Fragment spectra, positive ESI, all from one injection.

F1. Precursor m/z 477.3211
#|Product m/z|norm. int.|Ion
1|459.3103|25|
2|441.2993|18|C28H41O4+ (2 H2O lost)
3|423.2886|14|
4|357.2054|16|
5|329.2108|14|C21H29O3+
6|301.1795|100|C19H25O3+
7|179.1431|10|
8|139.1118|10|C9H15O+
9|113.0963|28|C7H13O+
10|95.0859|19|C7H11+
Assignment: Neutral formula C28H46O7 ([M+H-H2O]+); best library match Makisteron-A, SMILES CC(CC(O)C(C)(O)C1CCC2(O)C3=CC(=O)C4CC(O)C(O)CC4(C)C3CCC12C)C(C)(C)O. Retention 279 s.

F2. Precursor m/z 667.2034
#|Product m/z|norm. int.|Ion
1|361.1279|49|C19H21O7+
2|343.1174|9|C19H19O6+
3|319.0817|24|C16H15O7+
4|307.0810|11|C15H15O7+
5|205.0857|11|C12H13O3+
6|193.0861|87|C11H13O3+
7|181.0494|36|C9H9O4+
8|163.0390|12|C9H7O3+
9|151.0390|11|C8H7O3+
10|139.0390|100|C7H7O3+
Assignment: Likely formula C34H34O14 ([M+H]+, ion C34H35O14+). Likely class: Flavonoids. Confidence 0.98. Retention 296 s.

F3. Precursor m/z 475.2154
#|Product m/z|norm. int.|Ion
1|475.2147|100|C20H36NaO11+ (precursor)
2|459.8549|2|
3|368.4094|2|
4|363.0897|24|C12H20NaO11+
5|337.8338|3|
6|313.1613|3|
7|198.0958|2|
8|184.1020|2|
9|184.0034|2|
10|94.1050|2|
Assignment: Likely formula C20H36O11 ([M+Na]+, ion C20H36NaO11+). This ion alone may not settle the call. Confidence 0.92. Retention 292 s.

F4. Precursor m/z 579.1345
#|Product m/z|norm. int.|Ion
1|561.1302|7|
2|499.1228|8|C25H23O11+ (CH4O4 lost)
3|439.1023|7|C23H19O9+
4|433.1126|100|C21H21O10+
5|415.1020|67|C21H19O9+
6|397.0911|42|
7|373.0915|41|C19H17O8+
8|355.0810|14|C19H15O7+
9|343.0810|10|C18H15O7+
10|313.0702|9|C17H13O6+
Assignment: Likely formula C26H26O15 ([M+H]+, ion C26H27O15+). Confidence 0.98. Retention 299 s.

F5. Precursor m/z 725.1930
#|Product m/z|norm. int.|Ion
1|579.1346|75|C26H27O15+
2|561.1240|23|C26H25O14+
3|543.1126|10|C26H23O13+
4|517.1346|13|C25H25O12+
5|499.1235|14|C25H23O11+
6|439.1022|10|C23H19O9+
7|397.0896|16|
8|373.0916|100|C19H17O8+
9|355.0795|35|
10|343.0815|12|C18H15O7+
Assignment: Likely formula C32H36O19 ([M+H]+, ion C32H37O19+). Confidence 0.92. Retention 287 s.

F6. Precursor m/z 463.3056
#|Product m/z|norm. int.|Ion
1|463.3051|7|C27H43O6+ (precursor)
2|427.2841|17|C27H39O4+ (2 H2O lost)
3|409.2735|30|C27H37O3+ (3 H2O lost)
4|353.2107|6|
5|329.2109|10|C21H29O3+
6|301.1796|100|C19H25O3+
7|287.1280|5|
8|283.1691|8|
9|99.0808|22|C6H11O+
10|81.0704|9|C6H9+
Assignment: Composition C27H43O6+; not identified further. Confidence 1.00. Retention 290 s.

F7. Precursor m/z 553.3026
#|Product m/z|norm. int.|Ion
1|553.3052|15|C30H41N4O6+ (precursor)
2|536.2754|74|C30H38N3O6+ (NH3 lost)
3|434.2288|86|C22H32N3O6+
4|423.1909|32|C24H27N2O5+
5|361.2151|15|C23H27N3O+•
6|321.1429|14|
7|259.1445|16|C15H19N2O2+
8|248.1279|54|C14H18NO3+
9|120.0809|30|C8H10N+
10|86.0969|100|C5H12N+
Assignment: Composition C30H41N4O6+; not identified further. Confidence 1.00. Retention 291 s.

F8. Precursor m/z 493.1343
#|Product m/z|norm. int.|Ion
1|493.1338|80|C23H25O12+ (precursor)
2|475.1232|72|C23H23O11+ (H2O lost)
3|457.1126|64|C23H21O10+ (2 H2O lost)
4|439.1024|16|C23H19O9+ (3 H2O lost)
5|427.1021|26|C22H19O9+ (CH6O3 lost)
6|411.1067|9|
7|403.1016|14|
8|397.0911|22|
9|373.0916|100|C19H17O8+
10|343.0810|26|C18H15O7+
Assignment: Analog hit: 2'-Hydroxygenistein 8-C-glucoside | O=c1c(-c2ccc(O)cc2O)coc2c(C3OC(CO)C(O)C(O)C3O)c(O)cc(O)c12 | [M+H]+ | delta +44.0262 | +C2H4O. Formula C23H24O12, [M+H]+. The link is tentative. Retention 291 s.

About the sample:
Species: Podocarpus macrophyllus
Instrument: Orbitrap Fusion
Sample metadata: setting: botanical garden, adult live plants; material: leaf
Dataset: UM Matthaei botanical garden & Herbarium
Keywords: Plant peptides
